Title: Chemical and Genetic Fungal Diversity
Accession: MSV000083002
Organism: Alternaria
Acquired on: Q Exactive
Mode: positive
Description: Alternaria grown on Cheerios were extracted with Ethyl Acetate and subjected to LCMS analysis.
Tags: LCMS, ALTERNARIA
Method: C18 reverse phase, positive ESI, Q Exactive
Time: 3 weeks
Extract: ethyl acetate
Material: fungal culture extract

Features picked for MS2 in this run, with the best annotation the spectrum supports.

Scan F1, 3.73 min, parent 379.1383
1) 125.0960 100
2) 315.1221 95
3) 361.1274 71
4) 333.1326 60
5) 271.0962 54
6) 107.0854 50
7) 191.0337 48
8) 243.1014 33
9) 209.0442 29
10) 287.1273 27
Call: Ion formula C19H23O8+; adduct and structure open.

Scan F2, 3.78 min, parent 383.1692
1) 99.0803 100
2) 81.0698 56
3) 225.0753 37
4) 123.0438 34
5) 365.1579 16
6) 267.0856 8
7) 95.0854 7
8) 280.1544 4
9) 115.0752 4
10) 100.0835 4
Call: Ion formula probably C19H27O8+.

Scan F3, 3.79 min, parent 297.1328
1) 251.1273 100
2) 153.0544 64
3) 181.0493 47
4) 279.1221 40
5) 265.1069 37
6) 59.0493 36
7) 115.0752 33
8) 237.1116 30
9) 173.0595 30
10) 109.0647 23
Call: Likely formula C15H20O6 ([M+H]+, ion C15H21O6+).

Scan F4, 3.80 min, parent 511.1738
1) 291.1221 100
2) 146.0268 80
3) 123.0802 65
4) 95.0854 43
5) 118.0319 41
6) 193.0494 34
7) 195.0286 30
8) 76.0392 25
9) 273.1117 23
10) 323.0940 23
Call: Likely formula C23H30N2O9S ([M+H]+, ion C23H31N2O9S+).
Chance of each structure for C23H30N2O9S [M+H]+: CC(=O)NC(CSC1CCCC(C)OC(=O)Cc2cc(O)cc(O)c2C(=O)C1)C(=O)NCC(=O)O (in silico) (22%) | something else (78%)

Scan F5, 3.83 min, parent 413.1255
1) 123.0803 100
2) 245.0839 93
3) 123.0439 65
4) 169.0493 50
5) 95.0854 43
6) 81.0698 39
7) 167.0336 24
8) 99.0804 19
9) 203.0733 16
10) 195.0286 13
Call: Likely formula C19H24O8S ([M+H]+, ion C19H25O8S+).
Chance of each structure for C19H24O8S [M+H]+: Sumalarin C, CC1CCCC(SCC(O)C(=O)O)CC(=O)c2c(O)cc(O)cc2CC(=O)O1 (24%) | something else (76%)

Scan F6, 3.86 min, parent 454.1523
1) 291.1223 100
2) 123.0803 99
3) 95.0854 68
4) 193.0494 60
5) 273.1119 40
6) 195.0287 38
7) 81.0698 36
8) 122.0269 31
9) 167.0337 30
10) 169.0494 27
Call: Likely formula C21H27NO8S ([M+H]+, ion C21H28NO8S+).
Chance of each structure for C21H27NO8S [M+H]+: CC(=O)NC(CSC1CCCC(C)OC(=O)Cc2cc(O)cc(O)c2C(=O)C1)C(=O)O (in silico) (20%) | something else (80%)

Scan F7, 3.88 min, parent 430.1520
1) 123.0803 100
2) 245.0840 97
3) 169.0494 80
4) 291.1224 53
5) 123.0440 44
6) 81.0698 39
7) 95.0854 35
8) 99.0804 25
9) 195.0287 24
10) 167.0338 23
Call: Ion formula C19H28NO8S+; adduct and structure open. Class: Macrolides and analogues.

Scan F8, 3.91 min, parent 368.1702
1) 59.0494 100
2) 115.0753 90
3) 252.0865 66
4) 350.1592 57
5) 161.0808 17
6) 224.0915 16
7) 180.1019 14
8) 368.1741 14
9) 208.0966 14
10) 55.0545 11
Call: Ion formula probably C18H26NO7+.

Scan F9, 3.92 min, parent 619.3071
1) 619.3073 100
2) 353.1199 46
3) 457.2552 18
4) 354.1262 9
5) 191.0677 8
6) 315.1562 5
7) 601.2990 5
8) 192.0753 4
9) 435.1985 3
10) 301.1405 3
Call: Likely formula C31H48O11 ([M+Na]+, ion C31H48NaO11+).

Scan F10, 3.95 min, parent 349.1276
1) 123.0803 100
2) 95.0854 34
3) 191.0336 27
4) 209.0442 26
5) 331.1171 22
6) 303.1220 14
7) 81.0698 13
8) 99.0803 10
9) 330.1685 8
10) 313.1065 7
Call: Ion formula C18H21O7+; adduct and structure open.

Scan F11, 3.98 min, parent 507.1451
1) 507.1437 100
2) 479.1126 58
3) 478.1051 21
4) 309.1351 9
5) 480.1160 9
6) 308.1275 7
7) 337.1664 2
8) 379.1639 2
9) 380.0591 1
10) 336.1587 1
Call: No annotation.

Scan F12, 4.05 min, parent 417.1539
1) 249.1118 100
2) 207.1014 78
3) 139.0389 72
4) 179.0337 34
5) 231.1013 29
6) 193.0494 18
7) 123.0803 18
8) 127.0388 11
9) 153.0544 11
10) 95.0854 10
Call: Likely formula C22H24O8 ([M+H]+, ion C22H25O8+).

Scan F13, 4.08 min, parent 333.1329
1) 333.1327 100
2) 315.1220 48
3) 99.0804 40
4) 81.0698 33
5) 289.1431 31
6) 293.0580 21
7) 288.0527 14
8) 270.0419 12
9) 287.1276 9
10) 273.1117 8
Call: Likely formula C18H20O6 ([M+H]+, ion C18H21O6+).
Chance of each structure for C18H20O6 [M+H]+: CCCCCC(=O)c1c(O)cc(O)cc1Cc1cc(O)cc(=O)o1 (10%) | Monocillin III, CC1CC2OC2CCC=CC(=O)Cc2cc(O)cc(O)c2C(=O)O1 (7%) | CC(=O)CCCCCc1cc(=O)c2c(CC(=O)O)cc(O)cc2o1 (in silico) (5%) | apralactone A, CC1CCCC=CC2(O)CC(=O)c3c(cc(O)cc3O2)CC(=O)O1 (5%) | something else (73%)

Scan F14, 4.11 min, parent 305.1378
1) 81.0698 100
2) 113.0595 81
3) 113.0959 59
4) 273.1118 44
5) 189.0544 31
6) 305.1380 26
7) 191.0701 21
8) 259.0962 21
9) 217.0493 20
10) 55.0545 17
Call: Ion formula C17H21O5+; adduct and structure open.

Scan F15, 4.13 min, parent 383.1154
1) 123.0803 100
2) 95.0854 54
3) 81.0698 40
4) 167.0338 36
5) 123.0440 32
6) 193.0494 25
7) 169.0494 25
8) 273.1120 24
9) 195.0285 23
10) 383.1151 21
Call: Likely formula C18H22O7S ([M+H]+, ion C18H23O7S+).
Chance of each structure for C18H22O7S [M+H]+: CC1CCCC(SCC(=O)O)CC(=O)c2c(O)cc(O)cc2CC(=O)O1 (in silico) (20%) | something else (80%)

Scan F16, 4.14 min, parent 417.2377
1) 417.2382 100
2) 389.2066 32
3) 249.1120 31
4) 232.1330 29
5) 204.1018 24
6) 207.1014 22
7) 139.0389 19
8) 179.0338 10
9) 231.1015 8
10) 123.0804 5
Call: Ion formula probably C23H33N2O5+.

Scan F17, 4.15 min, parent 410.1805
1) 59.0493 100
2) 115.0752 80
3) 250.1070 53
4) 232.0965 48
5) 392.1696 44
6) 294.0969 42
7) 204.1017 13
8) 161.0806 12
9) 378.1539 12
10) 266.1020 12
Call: Ion formula C20H28NO8+; adduct and structure open. Class: Carboxylic acids and derivatives.

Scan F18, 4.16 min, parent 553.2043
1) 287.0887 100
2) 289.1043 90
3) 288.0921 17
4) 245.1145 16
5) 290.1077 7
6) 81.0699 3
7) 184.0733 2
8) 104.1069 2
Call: Likely formula C28H34O10 ([M+Na]+, ion C28H34NaO10+).

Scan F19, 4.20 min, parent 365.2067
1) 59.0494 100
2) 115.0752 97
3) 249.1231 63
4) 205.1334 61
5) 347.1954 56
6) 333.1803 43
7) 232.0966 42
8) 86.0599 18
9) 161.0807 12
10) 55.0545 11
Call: Ion formula probably C19H29N2O5+.

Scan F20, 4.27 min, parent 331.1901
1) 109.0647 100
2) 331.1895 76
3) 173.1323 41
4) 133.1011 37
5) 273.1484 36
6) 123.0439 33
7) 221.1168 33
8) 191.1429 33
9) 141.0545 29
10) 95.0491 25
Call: Ion formula C20H27O4+; adduct and structure open.

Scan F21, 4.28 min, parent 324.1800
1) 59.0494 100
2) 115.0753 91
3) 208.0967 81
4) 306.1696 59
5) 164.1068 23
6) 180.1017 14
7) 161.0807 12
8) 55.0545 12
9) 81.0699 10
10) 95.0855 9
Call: Ion formula C17H26NO5+; adduct and structure open.

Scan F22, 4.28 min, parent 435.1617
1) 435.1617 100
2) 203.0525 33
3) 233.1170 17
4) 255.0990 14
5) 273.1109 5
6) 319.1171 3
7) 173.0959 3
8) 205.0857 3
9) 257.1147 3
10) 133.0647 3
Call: Likely formula C20H28O9 ([M+Na]+, ion C20H28NaO9+).

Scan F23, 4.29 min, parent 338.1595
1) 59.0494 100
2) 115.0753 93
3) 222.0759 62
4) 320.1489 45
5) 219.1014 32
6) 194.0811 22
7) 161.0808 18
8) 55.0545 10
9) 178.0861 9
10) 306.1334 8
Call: Ion formula C17H24NO6+; adduct and structure open.

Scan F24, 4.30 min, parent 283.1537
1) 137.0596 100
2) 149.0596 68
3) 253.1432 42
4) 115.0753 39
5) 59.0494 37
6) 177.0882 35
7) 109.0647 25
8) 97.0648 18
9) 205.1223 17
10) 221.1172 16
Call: Ion formula C15H23O5+; adduct and structure open.

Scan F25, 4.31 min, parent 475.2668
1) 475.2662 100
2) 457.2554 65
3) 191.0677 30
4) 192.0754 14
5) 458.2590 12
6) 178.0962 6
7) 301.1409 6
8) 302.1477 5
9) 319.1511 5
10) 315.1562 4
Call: Likely formula C25H40O7 ([M+Na]+, ion C25H40NaO7+).

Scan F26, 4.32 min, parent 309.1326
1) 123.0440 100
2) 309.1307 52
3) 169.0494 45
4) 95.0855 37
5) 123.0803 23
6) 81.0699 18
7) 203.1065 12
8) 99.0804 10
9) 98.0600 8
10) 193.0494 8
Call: Not annotated.

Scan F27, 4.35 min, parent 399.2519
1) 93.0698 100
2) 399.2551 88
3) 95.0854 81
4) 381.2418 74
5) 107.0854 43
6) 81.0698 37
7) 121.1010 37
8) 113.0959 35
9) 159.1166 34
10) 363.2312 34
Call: No annotation.

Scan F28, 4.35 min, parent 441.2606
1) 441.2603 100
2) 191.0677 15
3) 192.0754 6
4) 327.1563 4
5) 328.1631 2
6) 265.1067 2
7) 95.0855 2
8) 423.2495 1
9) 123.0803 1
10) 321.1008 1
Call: Likely formula C25H38O5 ([M+Na]+, ion C25H38NaO5+).

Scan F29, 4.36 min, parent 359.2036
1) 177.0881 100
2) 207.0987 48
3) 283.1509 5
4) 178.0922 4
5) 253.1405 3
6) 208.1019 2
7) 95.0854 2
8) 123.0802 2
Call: Ion formula C14H27N6O5+; adduct and structure open.
Chance of each structure for C14H28N6O6 [M+H-H2O]+: COCN(CO)c1nc(N(COC)COC)nc(N(COC)COC)n1 (30%) | something else (70%)

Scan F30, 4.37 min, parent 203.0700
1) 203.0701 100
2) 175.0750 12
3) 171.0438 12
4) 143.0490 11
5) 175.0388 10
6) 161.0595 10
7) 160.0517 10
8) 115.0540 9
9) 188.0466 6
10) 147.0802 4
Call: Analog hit: IsoFerulic acid | COc1ccc(C=CC(=O)O)cc1O | [M+H-H2O]+ | delta +26.0157 | +C2H2. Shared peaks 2, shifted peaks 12. That gives C12H11O3+. The link is tentative.
